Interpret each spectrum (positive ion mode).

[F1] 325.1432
[325.143,308] "C20H21O4+ precursor",[310.119,69],[295.097,53] "C18H15O4+",[293.117,103] "C19H17O3+",[283.096,90] "C17H15O4+",[265.122,41] "C18H17O2+",[261.091,57] "C18H13O2+",[233.096,82] "C17H13O+",[201.091,371] "C13H13O2+",[186.068,76],[163.075,42] "C10H11O2+",[158.073,57],[151.075,132] "C9H11O2+",[149.060,40] "C9H9O2+",[137.060,999] "C8H9O2+",[122.037,92],[119.049,46] "C8H7O+",[103.055,67] "C8H7+",[94.042,41],[91.055,78] "C7H7+"
The ion is C20H21O4+. Collision energy 27.5.

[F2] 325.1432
[325.143,794] "C20H21O4+ precursor",[307.263,312],[293.117,539] "C19H17O3+",[289.252,212],[284.104,508],[269.081,637] "C16H13O4+",[252.078,369] "C16H12O3+•",[251.070,151] "C16H11O3+",[241.087,188] "C15H13O3+",[237.054,478] "C15H9O3+",[224.082,181],[221.060,464] "C15H9O2+",[209.060,227] "C14H9O2+",[181.065,231] "C13H9O+",[161.060,999] "C10H9O2+",[146.036,222] "C9H6O2+•",[137.060,481] "C8H9O2+",[109.102,201] "C8H13+",[107.086,175] "C8H11+",[105.070,267] "C8H9+",[95.086,461] "C7H11+",[93.070,221] "C7H9+",[91.055,143] "C7H7+",[81.071,562] "C6H9+",[79.055,252] "C6H7+",[69.071,279] "C5H9+",[67.055,366] "C5H7+",[55.055,181] "C4H7+"
Best ion formula, uncertain: C20H21O4+. Collision energy 27.5.

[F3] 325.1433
[325.143,177] "C20H21O4+ precursor",[293.116,58],[233.096,42] "C17H13O+",[201.091,122] "C13H13O2+",[187.075,67] "C12H11O2+",[175.075,58] "C11H11O2+",[163.075,243] "C10H11O2+",[151.075,303] "C9H11O2+",[137.060,999] "C8H9O2+",[131.049,145] "C9H7O+",[122.036,97],[103.055,87] "C8H7+",[91.055,63] "C7H7+"
Level 3: related to the [M+H-2H2O]+ ion of Secoisolariciresinol, COc1cc(CC(CO)C(CO)Cc2ccc(O)c(OC)c2)ccc1O, with -H2 (-2.0157 Da). Ion formula C20H21O4+. Treat the relationship as a lead only. Collision energy 27.5.

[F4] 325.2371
[307.226,165],[289.216,154] "C19H29O2+",[189.112,443] "C9H17O4+",[187.133,214] "C10H19O3+",[181.122,133] "C11H17O2+",[169.122,247] "C10H17O2+",[155.143,134] "C10H19O+",[153.091,285] "C9H13O2+",[139.111,165] "C9H15O+",[137.132,294] "C10H17+",[135.080,123] "C9H11O+",[133.101,145] "C10H13+",[125.096,559] "C8H13O+",[123.117,304] "C9H15+",[121.101,181] "C9H13+",[109.101,218] "C8H13+",[107.086,256] "C8H11+",[105.070,137] "C8H9+",[97.102,648] "C7H13+",[95.086,751] "C7H11+",[93.070,297] "C7H9+",[91.055,158] "C7H7+",[83.086,535] "C6H11+",[81.071,999] "C6H9+",[79.055,404] "C6H7+",[69.071,360] "C5H9+",[67.055,519] "C5H7+",[55.055,714] "C4H7+"
The ion is C19H33O4+. Collision energy 27.5.

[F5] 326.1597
[326.160,334] "C16H24NO6+ precursor",[308.149,544] "C16H22NO5+",[262.144,221] "C15H20NO3+",[202.107,306] "C9H16NO4+",[160.061,136] "C6H10NO4+",[156.102,145] "C8H14NO2+",[147.081,171] "C10H11O+",[134.081,879] "C5H12NO3+",[133.065,783] "C9H9O+",[119.086,44] "C9H11+",[117.055,135] "C5H9O3+",[116.071,65] "C5H10NO2+",[114.055,180] "C5H8NO2+",[107.050,927] "C7H7O+",[105.070,120] "C8H9+",[99.045,58] "C5H7O2+",[98.985,317],[91.055,40] "C7H7+",[88.076,204] "C4H10NO+",[85.029,43] "C4H5O2+",[71.050,999] "C4H7O+",[70.066,630] "C4H8N+"
Ion C16H24NO6+, likely [M+H]+ of C16H23NO6; structure open. Collision energy 27.5.

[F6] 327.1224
[327.122,999] "C19H19O5+ precursor",[312.099,476] "C18H16O5+•",[311.091,211] "C18H15O5+",[297.076,27] "C17H13O5+",[284.104,82] "C17H16O4+•",[283.096,29] "C17H15O4+",[269.081,51] "C16H13O4+",[179.034,20] "C9H7O4+",[167.034,47] "C8H7O4+",[135.044,34] "C8H7O2+"
The ion is C19H19O5+. Collision energy 27.5.

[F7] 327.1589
[327.158,77] "C20H23O4+ precursor",[295.132,96] "C19H19O3+",[163.075,548] "C10H11O2+",[157.065,40] "C11H9O+",[151.075,121] "C9H11O2+",[145.065,81] "C10H9O+",[137.060,999] "C8H9O2+",[135.081,127] "C9H11O+",[133.065,381] "C9H9O+",[131.049,245] "C9H7O+",[122.036,81],[121.065,76] "C8H9O+",[107.050,44] "C7H7O+",[105.070,116] "C8H9+",[103.055,226] "C8H7+",[98.985,247],[91.055,56] "C7H7+"
The ion is C20H23O4+. Collision energy 27.5.
Possible structures (probability): Secoisolariciresinol, COc1cc(CC(CO)C(CO)Cc2ccc(O)c(OC)c2)ccc1O as [M+H-2H2O]+ 0.30; COc1ccc2c(c1)CC(C1COc3ccc(OC)cc3C1)CO2 as [M+H]+ 0.03; other 0.67

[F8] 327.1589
[327.158,77] "C20H23O4+ precursor",[295.133,86] "C19H19O3+",[263.107,40] "C18H15O2+",[163.075,564] "C10H11O2+",[151.075,135] "C9H11O2+",[145.065,88] "C10H9O+",[137.060,999] "C8H9O2+",[135.080,116] "C9H11O+",[133.065,377] "C9H9O+",[131.049,252] "C9H7O+",[122.036,78],[121.065,71] "C8H9O+",[105.070,101] "C8H9+",[103.055,228] "C8H7+",[98.985,219],[91.055,47] "C7H7+"
The ion is C20H23O4+. Collision energy 27.5.
Possible structures (probability): Secoisolariciresinol, COc1cc(CC(CO)C(CO)Cc2ccc(O)c(OC)c2)ccc1O as [M+H-2H2O]+ 0.30; COc1ccc2c(c1)CC(C1COc3ccc(OC)cc3C1)CO2 as [M+H]+ 0.03; other 0.67

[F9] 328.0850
[166.032,999] "C8H8NOS+",[148.022,899] "C8H6NS+",[145.050,54] "C6H9O4+",[127.039,53] "C6H7O3+",[98.985,121],[97.029,85] "C5H5O2+",[85.029,244] "C4H5O2+",[81.034,58] "C5H5O+",[69.034,122] "C4H5O+",[61.029,46] "C2H5O2+"
Ion C14H18NO6S+, likely [M+H]+ of C14H17NO6S; structure open. Likely class: Organooxygen compounds. Collision energy 27.5.
Possible structures for C14H17NO6S [M+H]+ (probability): OCC1OC(OCc2nc3ccccc3s2)C(O)C(O)C1O (in silico) 0.20; other 0.80

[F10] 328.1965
[166.086,192] "C9H12NO2+",[149.117,490] "C7H17O3+",[138.091,115],[131.107,99] "C7H15O2+",[120.081,46],[117.091,67] "C6H13O2+",[98.985,472],[85.029,81] "C4H5O2+",[73.066,999] "C4H9O+",[59.050,330] "C3H7O+"
Ion C13H30NO8+, likely [M+NH4]+ of C13H26O8; structure open. Collision energy 27.5.

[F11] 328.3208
[314.077,61],[313.102,202],[312.096,79],[311.312,68],[310.310,999] "C20H40NO+",[293.284,175] "C20H37O+",[285.108,40],[275.274,90] "C20H35+",[156.175,53] "C10H22N+",[135.117,41] "C10H15+",[129.018,61],[125.133,47] "C9H17+",[123.117,42] "C9H15+",[111.117,115] "C8H15+",[98.985,403],[97.102,359] "C7H13+",[95.086,78] "C7H11+",[85.102,89] "C6H13+",[83.086,460] "C6H11+",[81.071,77] "C6H9+",[71.086,155] "C5H11+",[69.071,648] "C5H9+",[67.055,54] "C5H7+",[57.071,276] "C4H9+",[55.055,336] "C4H7+"
The ion is C20H42NO2+. Collision energy 27.5.

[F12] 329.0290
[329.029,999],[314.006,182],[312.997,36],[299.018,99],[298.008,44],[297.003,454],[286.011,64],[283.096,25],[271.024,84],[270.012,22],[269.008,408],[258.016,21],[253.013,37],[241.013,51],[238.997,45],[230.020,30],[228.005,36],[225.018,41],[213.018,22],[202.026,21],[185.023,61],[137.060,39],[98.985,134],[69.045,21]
The ion is C16H9O8+. Collision energy 27.5.

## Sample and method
Study organism: Callistemon rigidus
Acquired on: Q Exactive
Study: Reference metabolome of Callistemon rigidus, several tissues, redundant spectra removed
